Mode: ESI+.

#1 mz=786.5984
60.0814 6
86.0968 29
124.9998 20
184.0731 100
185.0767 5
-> Level 3: PC 36:2 | C44H84NO8P | [M+H]+. Eluted at 4.6 min.
Peaks: 60.0814 C3H10N+; 86.0968 C5H12N+; 124.9998 C2H6O4P+; 184.0731 C5H15NO4P+

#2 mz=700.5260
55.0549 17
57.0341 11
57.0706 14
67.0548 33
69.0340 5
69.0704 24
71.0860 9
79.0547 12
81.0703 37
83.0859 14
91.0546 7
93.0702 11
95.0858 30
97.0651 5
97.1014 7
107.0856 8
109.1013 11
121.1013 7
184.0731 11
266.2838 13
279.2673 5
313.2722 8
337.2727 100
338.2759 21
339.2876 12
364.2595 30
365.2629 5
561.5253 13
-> The ion is C39H75NO7P+. Class: Glycerophospholipids. Estimated probability 1.00. Eluted at 4.6 min.
Peaks: 55.0549 C4H7+; 57.0341 C3H5O+; 57.0706 C4H9+; 67.0548 C5H7+; 69.0340 C4H5O+; 69.0704 C5H9+; 71.0860 C5H11+; 79.0547 C6H7+; 81.0703 C6H9+; 83.0859 C6H11+; 91.0546 C7H7+; 93.0702 C7H9+; 95.0858 C7H11+; 97.0651 C6H9O+; 97.1014 C7H13+; 107.0856 C8H11+; 109.1013 C8H13+; 121.1013 C9H13+; 184.0731 C5H15NO4P+; 266.2838 C18H36N+; 279.2673 C19H35O+; 337.2727 C21H37O3+; 364.2595 C22H36O4+•; 561.5253 C37H69O3+ loss of C2H6NO4P

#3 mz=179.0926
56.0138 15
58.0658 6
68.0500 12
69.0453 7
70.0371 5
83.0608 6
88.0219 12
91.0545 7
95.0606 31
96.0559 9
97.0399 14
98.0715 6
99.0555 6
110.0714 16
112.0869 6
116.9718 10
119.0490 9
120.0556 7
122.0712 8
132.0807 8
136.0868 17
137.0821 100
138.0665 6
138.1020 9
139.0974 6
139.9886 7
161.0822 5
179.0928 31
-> The ion is C8H11N4O+. Estimated probability 0.97. Eluted at 4.6 min.
Peaks: 56.0138 C2H2NO+ loss of C6H9N3; 58.0658 C3H8N+ loss of C5H3N3O; 68.0500 C4H6N+ loss of C4H5N3O; 69.0453 C3H5N2+ loss of C5H6N2O; 83.0608 C4H7N2+ loss of C4H4N2O; 95.0606 C5H7N2+ loss of C3H4N2O; 96.0559 C4H6N3+ loss of C4H5NO; 97.0399 C4H5N2O+ loss of C4H6N2; 98.0715 C4H8N3+ loss of C4H3NO; 99.0555 C4H7N2O+ loss of C4H4N2; 110.0714 C5H8N3+ loss of C3H3NO; 112.0869 C5H10N3+ loss of C3HNO; 120.0556 C6H6N3+ loss of C2H5NO; 122.0712 C6H8N3+ loss of C2H3NO; 136.0868 C7H10N3+ loss of HNCO; 137.0821 C6H9N4+ loss of C2H2O; 138.0665 C6H8N3O+ loss of C2H3N; 161.0822 C8H9N4+ loss of H2O; 179.0928 C8H11N4O+ precursor

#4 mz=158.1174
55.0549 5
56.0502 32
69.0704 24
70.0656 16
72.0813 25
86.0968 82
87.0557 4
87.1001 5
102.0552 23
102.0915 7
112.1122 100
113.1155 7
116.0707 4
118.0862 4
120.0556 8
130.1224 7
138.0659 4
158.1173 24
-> Ion C8H16NO2+, likely [M+H]+ of C8H15NO2; structure open. Estimated probability 0.86. Eluted at 4.7 min.
Peaks: 55.0549 C4H7+ loss of C4H9NO2; 56.0502 C3H6N+ loss of C5H10O2; 69.0704 C5H9+ loss of C3H7NO2; 70.0656 C4H8N+ loss of C4H8O2; 72.0813 C4H10N+ loss of C4H6O2; 86.0968 C5H12N+ loss of C3H4O2; 102.0552 C4H8NO2+ loss of C4H8; 102.0915 C5H12NO+ loss of C3H4O; 112.1122 C7H14N+ loss of CH2O2; 116.0707 C5H10NO2+ loss of C3H6; 118.0862 C5H12NO2+ loss of C3H4; 130.1224 C7H16NO+ loss of CO; 158.1173 C8H16NO2+ precursor
Chance of each structure for C8H15NO2 [M+H]+: 2-(ethenylamino)-4-methylpentanoic acid, C=CNC(CC(C)C)C(=O)O (13%); 2-methyl-4-(2-methylpropyl)-1,3-oxazolidin-5-one, CC(C)CC1NC(C)OC1=O (4%); something else (83%)

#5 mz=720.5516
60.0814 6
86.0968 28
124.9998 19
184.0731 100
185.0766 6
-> [M+H]+ of PC 31:0, C39H78NO8P (rule-based lipid annotation). Eluted at 4.7 min.
Peaks: 60.0814 C3H10N+; 86.0968 C5H12N+; 124.9998 C2H6O4P+; 184.0731 C5H15NO4P+

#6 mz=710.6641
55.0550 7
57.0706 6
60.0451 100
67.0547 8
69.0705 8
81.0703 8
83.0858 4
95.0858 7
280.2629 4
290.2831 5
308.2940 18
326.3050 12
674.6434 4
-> The ion is C44H88NO5+. Class: Sphingolipids. Estimated probability 0.97. Eluted at 4.7 min.
Peaks: 55.0550 C4H7+; 57.0706 C4H9+; 60.0451 C2H6NO+; 67.0547 C5H7+; 69.0705 C5H9+; 81.0703 C6H9+; 83.0858 C6H11+; 95.0858 C7H11+; 280.2629 C18H34NO+; 308.2940 C20H38NO+; 326.3050 C20H40NO2+; 674.6434 C44H84NO3+ loss of 2 H2O

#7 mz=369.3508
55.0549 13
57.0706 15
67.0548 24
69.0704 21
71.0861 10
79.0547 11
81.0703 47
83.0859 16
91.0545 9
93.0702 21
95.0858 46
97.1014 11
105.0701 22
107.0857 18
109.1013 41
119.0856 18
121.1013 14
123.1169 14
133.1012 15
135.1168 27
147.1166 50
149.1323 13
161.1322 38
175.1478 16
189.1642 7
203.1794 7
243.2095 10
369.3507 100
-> The ion is C27H45+. Class: Steroids and steroid derivatives. Estimated probability 1.00. Eluted at 4.7 min.
Peaks: 55.0549 C4H7+; 57.0706 C4H9+; 67.0548 C5H7+; 69.0704 C5H9+; 71.0861 C5H11+; 79.0547 C6H7+; 81.0703 C6H9+; 83.0859 C6H11+; 91.0545 C7H7+; 93.0702 C7H9+; 95.0858 C7H11+; 97.1014 C7H13+; 105.0701 C8H9+; 107.0857 C8H11+; 109.1013 C8H13+; 119.0856 C9H11+; 121.1013 C9H13+; 123.1169 C9H15+; 133.1012 C10H13+; 135.1168 C10H15+; 147.1166 C11H15+; 149.1323 C11H17+; 161.1322 C12H17+; 175.1478 C13H19+ loss of C14H26; 189.1642 C14H21+ loss of C13H24; 203.1794 C15H23+ loss of C12H22; 369.3507 C27H45+ precursor

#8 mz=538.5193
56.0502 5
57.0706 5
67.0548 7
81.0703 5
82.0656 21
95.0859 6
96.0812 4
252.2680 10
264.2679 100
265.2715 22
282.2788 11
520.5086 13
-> [M+H]+ of Cer 18:1;O2/16:0, C34H67NO3 (rule-based lipid annotation). Double-bond positions are not determined. Eluted at 4.7 min.
Peaks: 56.0502 C3H6N+; 57.0706 C4H9+; 67.0548 C5H7+; 81.0703 C6H9+; 82.0656 C5H8N+; 95.0859 C7H11+; 96.0812 C6H10N+; 252.2680 C17H34N+; 264.2679 C18H34N+; 282.2788 C18H36NO+; 520.5086 C34H66NO2+ loss of H2O

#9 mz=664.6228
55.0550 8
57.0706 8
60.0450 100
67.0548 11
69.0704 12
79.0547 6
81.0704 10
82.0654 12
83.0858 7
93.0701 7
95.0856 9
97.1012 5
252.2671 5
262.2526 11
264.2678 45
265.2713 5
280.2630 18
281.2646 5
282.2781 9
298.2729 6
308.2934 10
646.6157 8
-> The ion is C42H82NO4+. Estimated probability 0.97. Eluted at 4.7 min.
Peaks: 55.0550 C4H7+; 57.0706 C4H9+; 60.0450 C2H6NO+; 67.0548 C5H7+; 69.0704 C5H9+; 79.0547 C6H7+; 81.0704 C6H9+; 82.0654 C5H8N+; 83.0858 C6H11+; 93.0701 C7H9+; 95.0856 C7H11+; 97.1012 C7H13+; 262.2526 C18H32N+; 264.2678 C18H34N+; 280.2630 C18H34NO+; 282.2781 C18H36NO+; 298.2729 C18H36NO2+; 646.6157 C42H80NO3+ loss of H2O

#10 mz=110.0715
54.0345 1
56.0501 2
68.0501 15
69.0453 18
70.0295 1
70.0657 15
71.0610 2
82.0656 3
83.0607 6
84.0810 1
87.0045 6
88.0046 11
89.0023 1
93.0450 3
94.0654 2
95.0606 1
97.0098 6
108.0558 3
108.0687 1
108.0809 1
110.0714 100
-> The ion is C5H8N3+. Estimated probability 1.00. Eluted at 4.7 min.
Peaks: 54.0345 C3H4N+ loss of C2H4N2; 56.0501 C3H6N+ loss of C2H2N2; 68.0501 C4H6N+ loss of CH2N2; 69.0453 C3H5N2+ loss of C2H3N; 70.0657 C4H8N+ loss of CN2; 71.0610 C3H7N2+ loss of C2HN; 83.0607 C4H7N2+ loss of HCN; 93.0450 C5H5N2+ loss of NH3

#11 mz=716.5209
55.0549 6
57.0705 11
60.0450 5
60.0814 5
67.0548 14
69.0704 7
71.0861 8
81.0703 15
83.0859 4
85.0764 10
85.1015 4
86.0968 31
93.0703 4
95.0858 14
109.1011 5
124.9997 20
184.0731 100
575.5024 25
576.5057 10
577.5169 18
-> The ion is C39H75NO8P+. Class: Glycerophospholipids. Estimated probability 0.99. Eluted at 4.7 min.
Peaks: 55.0549 C4H7+; 57.0705 C4H9+; 60.0450 C2H6NO+; 60.0814 C3H10N+; 67.0548 C5H7+; 69.0704 C5H9+; 71.0861 C5H11+; 81.0703 C6H9+; 83.0859 C6H11+; 85.1015 C6H13+; 86.0968 C5H12N+; 93.0703 C7H9+; 95.0858 C7H11+; 109.1011 C8H13+; 124.9997 C2H6O4P+; 184.0731 C5H15NO4P+; 575.5024 C37H67O4+ loss of C2H8NO4P; 577.5169 C37H69O4+ loss of C2H6NO4P

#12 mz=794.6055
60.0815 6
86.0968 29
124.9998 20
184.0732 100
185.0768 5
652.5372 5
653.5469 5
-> [M+H]+ of PC O-38:5, C46H84NO7P (rule-based lipid annotation). Eluted at 4.7 min.
Peaks: 60.0815 C3H10N+; 86.0968 C5H12N+; 124.9998 C2H6O4P+; 184.0732 C5H15NO4P+

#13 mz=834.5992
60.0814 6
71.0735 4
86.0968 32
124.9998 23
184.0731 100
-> Lipid: PC 40:6 (C48H84NO8P, [M+H]+). Eluted at 4.7 min.
Peaks: 60.0814 C3H10N+; 86.0968 C5H12N+; 124.9998 C2H6O4P+; 184.0731 C5H15NO4P+

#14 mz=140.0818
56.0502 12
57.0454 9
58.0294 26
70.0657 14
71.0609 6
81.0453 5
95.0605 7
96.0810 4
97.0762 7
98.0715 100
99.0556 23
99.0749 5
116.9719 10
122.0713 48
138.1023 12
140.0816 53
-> The ion is C6H10N3O+. Estimated probability 0.99. Eluted at 4.8 min.
Peaks: 56.0502 C3H6N+ loss of C3H4N2O; 57.0454 C2H5N2+ loss of C4H5NO; 58.0294 C2H4NO+ loss of C4H6N2; 70.0657 C4H8N+ loss of C2H2N2O; 71.0609 C3H7N2+ loss of C3H3NO; 81.0453 C4H5N2+ loss of C2H5NO; 95.0605 C5H7N2+ loss of CH3NO; 97.0762 C5H9N2+ loss of HNCO; 98.0715 C4H8N3+ loss of C2H2O; 99.0556 C4H7N2O+ loss of C2H3N; 122.0713 C6H8N3+ loss of H2O; 140.0816 C6H10N3O+ precursor

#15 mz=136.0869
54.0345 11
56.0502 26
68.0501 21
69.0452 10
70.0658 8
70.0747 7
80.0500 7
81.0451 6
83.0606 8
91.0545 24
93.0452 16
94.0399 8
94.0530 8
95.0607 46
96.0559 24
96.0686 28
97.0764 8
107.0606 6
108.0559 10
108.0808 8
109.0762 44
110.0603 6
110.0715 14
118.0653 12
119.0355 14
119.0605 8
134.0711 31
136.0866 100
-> The ion is C7H10N3+. Estimated probability 0.97. Eluted at 4.8 min.
Peaks: 54.0345 C3H4N+ loss of C4H6N2; 56.0502 C3H6N+ loss of C4H4N2; 68.0501 C4H6N+ loss of C3H4N2; 69.0452 C3H5N2+ loss of C4H5N; 70.0658 C4H8N+ loss of C3H2N2; 80.0500 C5H6N+ loss of C2H4N2; 81.0451 C4H5N2+ loss of C3H5N; 83.0606 C4H7N2+ loss of C3H3N; 93.0452 C5H5N2+ loss of C2H5N; 94.0399 C4H4N3+ loss of C3H6; 94.0530 C5H6N2+•; 95.0607 C5H7N2+ loss of C2H3N; 96.0559 C4H6N3+ loss of C3H4; 97.0764 C5H9N2+ loss of C2HN; 107.0606 C6H7N2+ loss of CH3N; 108.0559 C5H6N3+ loss of C2H4; 109.0762 C6H9N2+ loss of HCN; 110.0715 C5H8N3+ loss of C2H2; 119.0605 C7H7N2+ loss of NH3; 136.0866 C7H10N3+ precursor

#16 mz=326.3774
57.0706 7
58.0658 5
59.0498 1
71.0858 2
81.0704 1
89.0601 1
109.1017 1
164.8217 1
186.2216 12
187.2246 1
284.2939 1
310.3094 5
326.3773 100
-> [M]+ of C22H48N: Didecyl-dimethylammonium, CCCCCCCCCC[N+](C)(C)CCCCCCCCCC, or an isomer much like it. Class: Organonitrogen compounds. Estimated probability 0.92. Eluted at 4.8 min.
Peaks: 57.0706 C4H9+; 58.0658 C3H8N+; 71.0858 C5H11+; 186.2216 C12H28N+ loss of C10H20; 326.3773 C22H48N+ precursor
Chance of each structure for C22H48N [M]+: Didecyl-dimethylammonium, CCCCCCCCCC[N+](C)(C)CCCCCCCCCC (92%); something else (8%)

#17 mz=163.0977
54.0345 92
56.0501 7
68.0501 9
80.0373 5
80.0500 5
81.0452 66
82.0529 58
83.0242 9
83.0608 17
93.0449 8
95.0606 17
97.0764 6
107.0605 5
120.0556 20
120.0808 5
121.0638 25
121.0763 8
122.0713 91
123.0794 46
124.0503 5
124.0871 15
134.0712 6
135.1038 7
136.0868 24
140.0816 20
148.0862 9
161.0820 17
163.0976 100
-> The ion is C8H11N4+. Estimated probability 1.00. Eluted at 4.8 min.
Peaks: 54.0345 C3H4N+ loss of C5H7N3; 56.0501 C3H6N+ loss of C5H5N3; 68.0501 C4H6N+ loss of C4H5N3; 80.0500 C5H6N+ loss of C3H5N3; 81.0452 C4H5N2+ loss of C4H6N2; 83.0608 C4H7N2+ loss of C4H4N2; 93.0449 C5H5N2+ loss of C3H6N2; 95.0606 C5H7N2+ loss of C3H4N2; 97.0764 C5H9N2+ loss of C3H2N2; 107.0605 C6H7N2+ loss of C2H4N2; 120.0556 C6H6N3+ loss of C2H5N; 121.0638 C6H7N3+•; 121.0763 C7H9N2+ loss of CH2N2; 122.0713 C6H8N3+ loss of C2H3N; 123.0794 C6H9N3+•; 124.0871 C6H10N3+ loss of C2HN; 134.0712 C7H8N3+ loss of CH3N; 136.0868 C7H10N3+ loss of HCN; 163.0976 C8H11N4+ precursor

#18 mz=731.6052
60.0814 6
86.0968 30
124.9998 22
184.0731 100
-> Lipid: SM 36:1;O2 (C41H83N2O6P, [M+H]+). Eluted at 4.8 min.
Peaks: 60.0814 C3H10N+; 86.0968 C5H12N+; 124.9998 C2H6O4P+; 184.0731 C5H15NO4P+

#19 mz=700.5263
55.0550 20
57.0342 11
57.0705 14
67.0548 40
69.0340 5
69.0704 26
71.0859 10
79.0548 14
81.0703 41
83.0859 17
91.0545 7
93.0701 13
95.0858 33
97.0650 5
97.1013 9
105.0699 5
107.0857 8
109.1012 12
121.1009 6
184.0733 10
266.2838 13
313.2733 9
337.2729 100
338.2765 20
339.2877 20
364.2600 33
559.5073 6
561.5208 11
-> The ion is C39H75NO7P+. Class: Glycerophospholipids. Estimated probability 1.00. Eluted at 4.8 min.
Peaks: 55.0550 C4H7+; 57.0342 C3H5O+; 57.0705 C4H9+; 67.0548 C5H7+; 69.0340 C4H5O+; 69.0704 C5H9+; 71.0859 C5H11+; 79.0548 C6H7+; 81.0703 C6H9+; 83.0859 C6H11+; 91.0545 C7H7+; 93.0701 C7H9+; 95.0858 C7H11+; 97.0650 C6H9O+; 97.1013 C7H13+; 105.0699 C8H9+; 107.0857 C8H11+; 109.1012 C8H13+; 121.1009 C9H13+; 184.0733 C5H15NO4P+; 266.2838 C18H36N+; 313.2733 C19H37O3+; 337.2729 C21H37O3+; 364.2600 C18H39NO4P+; 559.5073 C37H67O3+ loss of C2H8NO4P

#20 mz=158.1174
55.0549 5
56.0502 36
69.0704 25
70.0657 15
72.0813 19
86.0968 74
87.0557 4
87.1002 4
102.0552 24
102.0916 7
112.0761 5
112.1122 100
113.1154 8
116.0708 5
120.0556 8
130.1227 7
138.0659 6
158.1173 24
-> Ion C8H16NO2+, likely [M+H]+ of C8H15NO2; structure open. Estimated probability 0.86. Eluted at 4.8 min.
Peaks: 55.0549 C4H7+ loss of C4H9NO2; 56.0502 C3H6N+ loss of C5H10O2; 69.0704 C5H9+ loss of C3H7NO2; 70.0657 C4H8N+ loss of C4H8O2; 72.0813 C4H10N+ loss of C4H6O2; 86.0968 C5H12N+ loss of C3H4O2; 102.0552 C4H8NO2+ loss of C4H8; 102.0916 C5H12NO+ loss of C3H4O; 112.0761 C6H10NO+ loss of C2H6O; 112.1122 C7H14N+ loss of CH2O2; 116.0708 C5H10NO2+ loss of C3H6; 130.1227 C7H16NO+ loss of CO; 158.1173 C8H16NO2+ precursor
Chance of each structure for C8H15NO2 [M+H]+: 2-(ethenylamino)-4-methylpentanoic acid, C=CNC(CC(C)C)C(=O)O (13%); 2-methyl-4-(2-methylpropyl)-1,3-oxazolidin-5-one, CC(C)CC1NC(C)OC1=O (4%); something else (83%)

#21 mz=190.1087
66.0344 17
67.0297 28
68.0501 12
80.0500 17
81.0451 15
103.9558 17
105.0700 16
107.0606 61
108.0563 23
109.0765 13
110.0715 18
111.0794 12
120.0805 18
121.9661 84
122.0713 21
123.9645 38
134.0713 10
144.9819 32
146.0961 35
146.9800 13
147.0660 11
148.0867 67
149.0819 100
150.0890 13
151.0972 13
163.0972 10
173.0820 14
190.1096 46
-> The ion is C9H12N5+. Estimated probability 0.92. Eluted at 4.8 min.
Peaks: 66.0344 C4H4N+ loss of C5H8N4; 67.0297 C3H3N2+ loss of C6H9N3; 68.0501 C4H6N+ loss of C5H6N4; 80.0500 C5H6N+ loss of C4H6N4; 81.0451 C4H5N2+ loss of C5H7N3; 107.0606 C6H7N2+ loss of C3H5N3; 108.0563 C5H6N3+ loss of C4H6N2; 109.0765 C6H9N2+ loss of C3H3N3; 110.0715 C5H8N3+ loss of C4H4N2; 122.0713 C6H8N3+ loss of C3H4N2; 134.0713 C7H8N3+ loss of C2H4N2; 147.0660 C7H7N4+ loss of C2H5N; 148.0867 C8H10N3+ loss of CH2N2; 149.0819 C7H9N4+ loss of C2H3N; 151.0972 C7H11N4+ loss of C2HN; 163.0972 C8H11N4+ loss of HCN; 173.0820 C9H9N4+ loss of NH3; 190.1096 C9H12N5+ precursor

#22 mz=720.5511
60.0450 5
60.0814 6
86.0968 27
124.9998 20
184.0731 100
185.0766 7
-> PC 31:0, C39H78NO8P, [M+H]+; phosphatidylcholine by its class-specific fragments. Eluted at 4.8 min.
Peaks: 60.0450 C2H6NO+; 60.0814 C3H10N+; 86.0968 C5H12N+; 124.9998 C2H6O4P+; 184.0731 C5H15NO4P+

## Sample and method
Organism: Mus musculus
MS platform: Q Exactive Plus
Sample: time: 17 days after infection; method: C8 column, positive mode, Q Exactive Plus; material: oesophagus; health: acute Chagas disease; treatment: infected, carnitine; strain: C3H/HeJ
Title: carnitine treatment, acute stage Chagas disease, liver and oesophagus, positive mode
